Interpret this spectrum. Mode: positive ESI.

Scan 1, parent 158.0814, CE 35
58.066 | 9 (C3H8N+ (C4H4O3 lost)); 70.066 | 28 (C4H8N+ (C3H4O3 lost)); 72.082 | 17 (C4H10N+ (C3H2O3 lost)); 84.045 | 21 (C4H6NO+ (C3H6O2 lost)); 84.081 | 16 (C5H10N+ (C2H2O3 lost)); 88.040 | 16 (C3H6NO2+ (C4H6O lost)); 89.108 | 8; 95.086 | 15; 98.061 | 19 (C5H8NO+ (C2H4O2 lost)); 99.045 | 8 (C5H7O2+ (C2H5NO lost)); 102.092 | 8 (C5H12NO+ (C2O2 lost)); 111.056 | 56; 112.076 | 84 (C6H10NO+ (CH2O2 lost)); 113.071 | 16; 114.066 | 9; 140.053 | 35; 140.071 | 47 (C7H10NO2+ (H2O lost)); 158.081 | 100 (precursor)
Interpretation: The ion is C7H12NO3+. Elutes at 209 s.
Structure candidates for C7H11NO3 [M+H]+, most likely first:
- Paramethadione, CCC1(C)OC(=O)N(C)C1=O, p=10%
- N-acetylproline, CC(=O)N1CCCC1C(=O)O, p=8%
- 2-pentenoylglycine, CCC=CC(=O)C(N)C(=O)O, p=5%
- other, p=77%

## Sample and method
Species: Bacteroides fragilis
MS platform: Thermo Q-Exactive HF
Preparation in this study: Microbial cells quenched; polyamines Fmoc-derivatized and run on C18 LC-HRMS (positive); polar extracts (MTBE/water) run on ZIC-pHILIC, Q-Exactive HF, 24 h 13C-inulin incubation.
Material: microbial cells
Time: 24 h
Method: HILIC-HRMS
Treatment: 13C-labelled inulin tracer
Strain: ATCC 25285
Title: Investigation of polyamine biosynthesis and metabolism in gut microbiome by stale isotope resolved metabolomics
